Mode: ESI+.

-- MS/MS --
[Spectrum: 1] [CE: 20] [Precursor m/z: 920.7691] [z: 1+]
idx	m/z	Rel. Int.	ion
1	121.101	119
2	123.118	128	C9H15+
3	135.121	67
4	137.130	102
5	147.115	120
6	159.121	85
7	161.134	172
8	175.149	72	C13H19+
9	261.219	228	C18H29O+
10	291.267	65	C20H35O+
11	317.244	95
12	319.262	96	C21H35O2+
13	595.471	319	C39H63O4+
14	596.474	207
15	597.485	301	C39H65O4+
16	616.508	62	C42H66NO2+
17	623.485	182
18	623.510	563
19	624.514	95
20	625.510	999
21	625.544	182
22	626.521	730
23	903.720	267
24	903.768	272
25	904.717	63
26	904.758	142
27	905.752	145
28	920.756	494
Call: Ion formula C59H102NO6+; adduct and structure open. Likely class: Glycerolipids. Elutes at 474 s.

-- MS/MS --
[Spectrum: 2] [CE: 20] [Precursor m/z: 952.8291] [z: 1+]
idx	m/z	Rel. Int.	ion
1	109.100	46	C8H13+
2	121.101	57
3	123.117	77	C9H15+
4	135.117	42
5	149.133	35	C11H17+
6	243.214	42
7	261.222	150	C18H29O+
8	597.487	406	C39H65O4+
9	598.490	225
10	599.490	43
11	625.518	386	C41H69O4+
12	626.519	200
13	627.535	348	C41H71O4+
14	628.510	38
15	628.542	125
16	629.540	44
17	629.562	66
18	630.555	43
19	655.567	505	C43H75O4+
20	656.571	189
21	657.579	758	C43H77O4+
22	658.586	273
23	659.591	58
24	935.788	124
25	935.816	222
26	936.812	199
27	937.785	76
28	952.835	999	C61H110NO6+ precursor
Call: Level 3: TG 58:6 | C61H106O6 | [M+NH4]+. Elutes at 535 s.

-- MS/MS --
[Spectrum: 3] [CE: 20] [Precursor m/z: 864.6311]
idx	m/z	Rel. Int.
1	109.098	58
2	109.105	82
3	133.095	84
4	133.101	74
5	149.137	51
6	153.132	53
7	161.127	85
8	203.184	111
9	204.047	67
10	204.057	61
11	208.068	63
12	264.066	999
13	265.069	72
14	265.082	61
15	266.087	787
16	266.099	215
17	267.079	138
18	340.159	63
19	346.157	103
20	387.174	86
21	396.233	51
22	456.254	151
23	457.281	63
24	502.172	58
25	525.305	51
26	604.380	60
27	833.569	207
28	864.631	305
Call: Not annotated. Elutes at 422 s.

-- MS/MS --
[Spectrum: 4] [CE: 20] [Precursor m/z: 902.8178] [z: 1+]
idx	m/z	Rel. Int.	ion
1	109.104	39
2	121.102	30
3	123.116	34
4	135.114	51
5	137.133	32
6	149.132	25
7	239.235	42	C16H31O+
8	245.228	25
9	263.236	114	C18H31O+
10	265.253	29
11	293.285	71	C20H37O+
12	575.503	989	C37H67O4+
13	576.506	456
14	577.516	111	C37H69O4+
15	601.519	208	C39H69O4+
16	602.521	109
17	603.535	516	C39H71O4+
18	604.539	204
19	605.549	954	C39H73O4+
20	606.552	360
21	607.554	74
22	629.495	34
23	629.551	999	C41H73O4+
24	630.555	465
25	631.556	111
26	885.788	76	C57H105O6+ (loss of NH3)
27	886.780	42	C56H104NO6+ (loss of CH4)
28	902.817	549	C57H108NO6+ precursor
Call: triacylglycerol; TG 54:3; C57H104O6; [M+NH4]+. Elutes at 545 s.

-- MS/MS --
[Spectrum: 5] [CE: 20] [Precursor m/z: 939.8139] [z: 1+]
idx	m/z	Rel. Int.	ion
1	121.101	666
2	197.097	888	C14H13O+
3	378.165	666
4	461.331	999
5	605.555	962
6	659.206	814
7	871.587	851
Call: Ion formula C59H107N2O6+; adduct and structure open. Another ion of the same compound would help confirm this. Elutes at 503 s.

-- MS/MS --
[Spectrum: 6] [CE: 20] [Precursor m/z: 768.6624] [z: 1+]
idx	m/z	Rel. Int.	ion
1	107.084	92
2	109.102	207	C8H13+
3	121.101	128
4	123.118	171
5	133.101	50	C10H13+
6	135.118	176
7	137.135	121
8	147.114	88
9	149.132	257	C11H17+
10	151.075	999	C9H11O2+
11	152.080	107
12	161.133	86	C12H17+
13	163.152	50
14	165.091	50	C10H13O2+
15	175.146	77
16	177.086	53
17	177.162	138	C13H21+
18	191.108	472
19	191.184	47
20	192.113	55
21	203.181	53	C15H23+
22	205.122	226	C13H17O2+
23	205.193	50	C15H25+
24	217.196	85	C16H25+
25	219.137	90	C14H19O2+
26	397.309	54	C27H41O2+
27	491.243	47
28	751.621	44
Call: Ion C53H86NO2+, likely [M+NH4]+ of C53H82O2; structure open. Likely class: Prenol lipids. Elutes at 432 s.
Chance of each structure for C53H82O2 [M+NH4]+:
plastochromanol 8, CC(C)=CCCC(C)=CCCC(C)=CCCC(C)=CCCC(C)=CCCC(C)=CCCC(C)=CCCC(C)=CCCC1(C)CCc2cc(O)c(C)c(C)c2O1 (0.29)
plastoquinol-9, CC(C)=CCCC(C)=CCCC(C)=CCCC(C)=CCCC(C)=CCCC(C)=CCCC(C)=CCCC(C)=CCCC(C)=CCc1cc(O)c(C)c(C)c1O (0.12)
not listed (0.59)

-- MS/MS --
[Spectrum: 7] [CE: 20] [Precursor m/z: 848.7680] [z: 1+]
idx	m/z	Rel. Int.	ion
1	109.100	37
2	123.114	14
3	137.127	18
4	239.236	27
5	245.226	19
6	263.237	44	C18H31O+
7	313.270	27
8	551.503	378	C35H67O4+
9	552.509	184
10	553.514	26
11	575.428	16
12	575.503	999	C37H67O4+
13	576.384	12
14	576.435	14
15	576.504	445
16	577.479	27
17	577.505	76
18	578.517	13
19	848.768	132	C53H102NO6+ precursor
Call: [M+NH4]+ of TG 50:2, C53H98O6 (rule-based lipid annotation). Elutes at 515 s.

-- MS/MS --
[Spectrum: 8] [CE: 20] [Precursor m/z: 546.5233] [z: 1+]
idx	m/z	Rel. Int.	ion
1	105.069	123	C8H9+
2	107.089	146
3	109.101	155	C8H13+
4	109.107	64
5	111.117	999	C8H15+
6	112.122	59
7	115.075	77	C6H11O2+
8	121.100	235
9	123.112	89
10	125.133	303	C9H17+
11	127.148	57	C9H19+
12	135.116	241
13	139.146	68
14	151.076	121	C9H11O2+
15	151.150	77
16	153.162	65
17	159.121	61
18	167.180	57	C12H23+
19	195.215	56
20	223.159	90
21	235.168	73	C15H23O2+
22	263.194	67
23	268.224	74
24	277.214	148	C18H29O2+
25	305.348	76
26	306.251	54
27	529.495	203	C36H65O2+ (loss of NH3)
28	531.502	61
Call: Best ion formula, uncertain: C36H68NO2+. Elutes at 389 s.

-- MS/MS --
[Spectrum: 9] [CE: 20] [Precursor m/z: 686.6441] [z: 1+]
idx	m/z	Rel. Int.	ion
1	111.117	66	C8H15+
2	135.078	64
3	149.073	68
4	149.088	306
5	149.097	999	C10H13O+
6	150.103	57
7	151.112	198	C10H15O+
8	153.093	128
9	165.080	127
10	165.090	448	C10H13O2+
11	165.102	69
12	165.150	43
13	166.101	35
14	167.107	211	C10H15O2+
15	189.128	55	C13H17O+
16	237.215	85
17	391.321	89	C25H43O3+
18	403.314	128
19	403.330	95
20	404.322	135
21	431.319	39
22	431.368	111
23	431.390	364	C29H51O2+
24	432.387	52
25	669.527	43
26	669.619	699	C45H81O3+ (loss of NH3)
27	670.618	318
28	671.598	42
Call: Ion C45H84NO3+, likely [M+NH4]+ of C45H80O3; structure open. Elutes at 521 s.
Chance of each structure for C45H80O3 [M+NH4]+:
CCCCCCCCCCCCCCCC(=O)Oc1c(C)c(C)c2c(c1C)CCC(C)(CCCC(C)CCCC(C)CCCC(C)C)O2 (0.11)
CCCCCCCCCCCCCCCCC1(C)CCc2c(C)c(OC(=O)CCCCCCCCCCCCCCC)c(C)c(C)c2O1 (0.11)
not listed (0.78)

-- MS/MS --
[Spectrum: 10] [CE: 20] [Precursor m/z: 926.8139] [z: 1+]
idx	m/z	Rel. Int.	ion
1	107.083	20
2	109.102	33
3	121.101	34
4	123.117	29
5	135.117	31
6	137.131	21
7	149.134	21
8	163.147	22
9	245.225	28
10	261.221	45	C18H29O+
11	263.236	59	C18H31O+
12	293.283	33
13	337.272	30
14	367.319	29
15	599.500	733	C39H67O4+
16	600.503	331
17	601.511	98
18	627.531	159	C41H71O4+
19	628.535	72
20	629.547	999	C41H73O4+
21	630.552	465
22	631.559	221
23	632.566	71
24	891.775	21
25	909.784	182	C59H105O6+ (loss of NH3)
26	910.791	128	C58H104NO6+ (loss of CH4)
27	911.794	39
28	926.814	448	C59H108NO6+ precursor
Call: [M+NH4]+ of TG 56:5, C59H104O6 (rule-based lipid annotation). Elutes at 528 s.

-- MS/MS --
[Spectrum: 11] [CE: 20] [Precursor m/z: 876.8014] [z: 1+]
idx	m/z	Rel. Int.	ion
1	109.102	42	C8H13+
2	126.133	18
3	135.117	30
4	239.234	48
5	263.228	13
6	265.252	47	C18H33O+
7	265.264	16
8	313.272	19
9	529.486	29
10	549.476	15
11	549.501	12
12	575.463	25
13	575.504	183	C37H67O4+
14	576.507	72
15	577.396	15
16	577.461	25
17	577.518	999	C37H69O4+
18	578.522	452
19	579.530	178	C37H71O4+
20	580.519	15
21	580.550	42
22	603.468	34
23	603.535	633	C39H71O4+
24	604.507	66
25	604.537	276
26	605.541	93
27	605.573	16
28	876.793	146	C55H106NO6+ precursor
Call: triacylglycerol; TG 52:2; C55H102O6; [M+NH4]+. Elutes at 541 s.

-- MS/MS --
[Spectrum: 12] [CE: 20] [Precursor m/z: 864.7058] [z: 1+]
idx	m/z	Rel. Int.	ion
1	109.102	111	C8H13+
2	113.096	84	C7H13O+
3	121.099	440
4	133.110	107
5	147.113	82
6	149.129	152
7	161.137	107
8	187.147	140	C14H19+
9	215.177	78
10	261.216	85
11	262.168	148
12	318.221	263	C23H28N+
13	377.282	159	C27H37O+
14	493.396	89
15	567.421	283
16	567.444	723	C37H59O4+
17	568.438	405	C36H58NO4+
18	569.461	999
19	570.433	182
20	570.466	343
21	597.491	655	C39H65O4+
22	598.486	310	C38H64NO4+
23	600.402	299
24	660.260	104
25	847.473	89
26	847.676	111	C55H91O6+ (loss of NH3)
27	848.686	118
28	849.687	369
Call: Ion formula C55H94NO6+; adduct and structure open. Likely class: Glycerolipids. Elutes at 430 s.

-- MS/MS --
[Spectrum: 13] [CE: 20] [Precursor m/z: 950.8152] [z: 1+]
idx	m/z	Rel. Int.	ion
1	111.110	49
2	135.117	99
3	149.128	67
4	241.182	78
5	261.202	48
6	261.220	146	C18H29O+
7	317.250	142
8	595.463	267
9	595.493	150	C36H67O6+
10	596.477	243
11	596.494	88
12	597.494	82
13	599.502	55	C39H67O4+
14	623.508	132	C41H67O4+
15	623.545	67
16	624.507	98
17	625.523	53	C41H69O4+
18	627.524	245
19	653.539	175
20	655.567	999	C43H75O4+
21	656.544	161
22	656.590	237
23	657.562	76
24	915.738	199
25	933.786	246	C61H105O6+ (loss of NH3)
26	934.804	121
27	935.806	50
28	950.810	636	C61H108NO6+ precursor
Call: Ion formula C61H108NO6+; adduct and structure open. Likely class: Glycerolipids. Elutes at 517 s.

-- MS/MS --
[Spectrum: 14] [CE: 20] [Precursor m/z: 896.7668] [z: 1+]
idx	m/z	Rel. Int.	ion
1	109.102	59	C8H13+
2	121.102	48
3	123.115	47
4	133.103	23
5	135.117	52
6	137.133	26
7	147.117	31
8	161.133	32
9	163.148	29
10	175.146	22
11	245.228	30
12	261.223	105	C18H29O+
13	263.235	82	C18H31O+
14	317.244	33
15	337.273	47	C21H37O3+
16	339.284	27
17	597.487	470	C39H65O4+
18	598.489	232
19	599.450	37
20	599.502	999	C39H67O4+
21	600.504	416
22	601.517	600	C39H69O4+
23	602.524	208
24	603.525	38
25	879.747	224	C57H99O6+ (loss of NH3)
26	880.742	158	C56H98NO6+ (loss of CH4)
27	881.752	38
28	896.766	371	C57H102NO6+ precursor
Call: Level 3: TG 54:6 | C57H98O6 | [M+NH4]+. Elutes at 485 s.

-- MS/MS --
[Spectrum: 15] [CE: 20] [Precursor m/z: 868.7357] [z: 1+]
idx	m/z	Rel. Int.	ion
1	107.088	30
2	109.101	52	C8H13+
3	121.103	72
4	123.118	27
5	135.119	54
6	145.102	26
7	161.131	33
8	173.135	45
9	239.240	37
10	243.213	37
11	261.222	190	C18H29O+
12	262.225	48
13	313.274	38
14	317.246	48	C21H33O2+
15	335.253	26
16	571.468	32
17	573.487	999	C37H65O4+
18	574.489	369
19	575.493	130
20	595.472	512	C39H63O4+
21	596.474	207
22	597.472	35
23	597.500	35
24	851.706	133	C55H95O6+ (loss of NH3)
25	851.744	36
26	852.690	30
27	852.724	56
28	868.737	278	C55H98NO6+ precursor
Call: triacylglycerol; TG 52:6; C55H94O6; [M+NH4]+. Only the total of carbons and double bonds is known. Elutes at 465 s.

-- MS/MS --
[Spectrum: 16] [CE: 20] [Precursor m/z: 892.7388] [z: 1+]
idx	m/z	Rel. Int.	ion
1	107.085	43	C8H11+
2	109.102	33
3	121.102	69
4	123.118	35
5	133.101	53	C10H13+
6	135.115	37
7	135.122	37
8	145.103	28
9	149.134	40
10	161.134	37
11	163.148	31
12	173.131	30
13	259.205	31
14	261.221	128	C18H29O+
15	317.246	62	C21H33O2+
16	319.259	27
17	335.255	38
18	337.275	44	C21H37O3+
19	595.473	436	C39H63O4+
20	596.474	248
21	597.487	999	C39H65O4+
22	598.491	482
23	599.497	102
24	857.701	35
25	875.713	184	C57H95O6+ (loss of NH3)
26	876.718	124
27	877.717	27
28	892.740	365	C57H98NO6+ precursor
Call: [M+NH4]+ of TG 54:8, C57H94O6 (rule-based lipid annotation). Elutes at 451 s.

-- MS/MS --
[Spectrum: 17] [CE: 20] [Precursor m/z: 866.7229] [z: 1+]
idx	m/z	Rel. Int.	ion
1	107.082	165
2	121.107	97
3	147.126	121
4	149.136	108
5	161.130	145
6	163.146	108
7	175.147	165	C13H19+
8	215.181	196
9	261.211	204
10	261.231	148
11	295.234	93
12	319.267	161
13	339.293	147
14	569.453	999	C37H61O4+
15	570.456	221
16	571.467	798
17	571.500	530
18	572.469	511	C36H62NO4+
19	573.467	122
20	595.464	222
21	596.461	223
22	599.486	225
23	599.519	198	C36H71O6+
24	600.486	117
25	600.510	317
26	849.692	862	C55H93O6+ (loss of NH3)
27	852.690	134
28	866.727	431	C55H96NO6+ precursor
Call: Ion formula C55H96NO6+; adduct and structure open. Likely class: Glycerolipids. Elutes at 446 s.

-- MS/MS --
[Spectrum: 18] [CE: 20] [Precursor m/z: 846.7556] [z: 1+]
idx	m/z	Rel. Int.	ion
1	107.090	19
2	109.099	29
3	119.086	18
4	121.107	16
5	135.117	19
6	161.133	18
7	240.236	31
8	243.201	51
9	261.205	22
10	261.220	120	C18H29O+
11	262.223	27
12	317.254	28
13	551.460	17
14	551.505	433	C35H67O4+
15	551.717	18
16	551.788	20
17	552.505	215
18	552.545	27
19	573.434	35
20	573.488	999	C37H65O4+
21	574.439	17
22	574.495	296
23	575.484	43
24	575.510	59
25	811.718	25
26	829.716	27
27	830.752	16
28	846.758	171	C53H100NO6+ precursor
Call: [M+NH4]+ of TG 50:3, C53H96O6 (rule-based lipid annotation). Elutes at 497 s.

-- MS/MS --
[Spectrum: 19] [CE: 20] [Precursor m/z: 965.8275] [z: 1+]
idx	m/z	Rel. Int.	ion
1	139.050	999	C6H7N2O2+
2	350.311	83
3	545.379	83	C33H53O6+
4	558.234	91
5	569.183	227
6	597.475	235
Call: Ion formula C61H109N2O6+; adduct and structure open. Another ion of the same compound would help confirm this. Elutes at 510 s.

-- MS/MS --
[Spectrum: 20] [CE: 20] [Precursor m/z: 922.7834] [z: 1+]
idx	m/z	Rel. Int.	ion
1	109.100	26
2	121.101	51
3	123.118	47	C9H15+
4	133.100	34
5	135.119	52
6	137.135	26
7	149.134	25
8	159.115	45
9	161.132	41	C12H17+
10	173.131	29
11	261.222	163	C18H29O+
12	317.240	51
13	335.258	24
14	595.470	570	C39H63O4+
15	596.475	271
16	597.476	135
17	598.489	25
18	625.504	49
19	625.525	55
20	626.516	39
21	627.533	999	C41H71O4+
22	628.537	506
23	629.547	117	C41H73O4+
24	888.732	26
25	905.758	235	C59H101O6+ (loss of NH3)
26	906.767	134
27	907.771	45
28	922.789	531	C59H104NO6+ precursor
Call: Level 3: TG 56:7 | C59H100O6 | [M+NH4]+. Only the total of carbons and double bonds is known. Elutes at 492 s.

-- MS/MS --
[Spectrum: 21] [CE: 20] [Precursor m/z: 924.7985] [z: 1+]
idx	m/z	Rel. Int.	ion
1	109.100	88
2	121.103	54
3	133.103	37
4	135.116	41
5	149.133	49	C11H17+
6	163.149	36
7	243.207	46
8	261.220	192	C18H29O+
9	262.224	37
10	263.236	72	C18H31O+
11	293.283	79	C20H37O+
12	317.246	74	C21H33O2+
13	337.271	41	C21H37O3+
14	367.319	61	C23H43O3+
15	597.485	999	C39H65O4+
16	598.488	470
17	599.496	132
18	627.533	862	C41H71O4+
19	628.534	334
20	629.548	943	C41H73O4+
21	630.552	412
22	631.562	92	C41H75O4+
23	889.762	49	C59H101O5+ (loss of H2O + NH3)
24	890.758	41	C58H100NO5+ (loss of CH6O)
25	907.771	289	C59H103O6+ (loss of NH3)
26	908.777	209
27	909.782	66
28	924.798	691	C59H106NO6+ precursor
Call: Ion formula C59H106NO6+; adduct and structure open. Likely class: Glycerolipids. Elutes at 510 s.

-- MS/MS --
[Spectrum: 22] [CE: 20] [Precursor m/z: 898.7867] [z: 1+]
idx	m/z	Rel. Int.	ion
1	107.087	20
2	109.102	49	C8H13+
3	121.102	48
4	123.116	42	C9H15+
5	133.102	18
6	135.110	20
7	135.118	18
8	149.132	20
9	161.131	21
10	245.226	23
11	261.226	40
12	263.238	64	C18H31O+
13	265.253	41	C18H33O+
14	337.275	29
15	339.289	46	C21H39O3+
16	571.467	19
17	599.505	853	C39H67O4+
18	600.506	363
19	601.518	999	C39H69O4+
20	602.523	403
21	603.530	247	C39H71O4+
22	604.539	66
23	627.535	22
24	863.747	22
25	881.761	146	C57H101O6+ (loss of NH3)
26	882.765	99
27	883.764	39
28	898.787	331	C57H104NO6+ precursor
Call: triacylglycerol; TG 54:5; C57H100O6; [M+NH4]+. Elutes at 503 s.

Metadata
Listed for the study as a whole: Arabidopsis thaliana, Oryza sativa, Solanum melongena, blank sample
Instrument: Waters XEVO-G2QTOF
Title: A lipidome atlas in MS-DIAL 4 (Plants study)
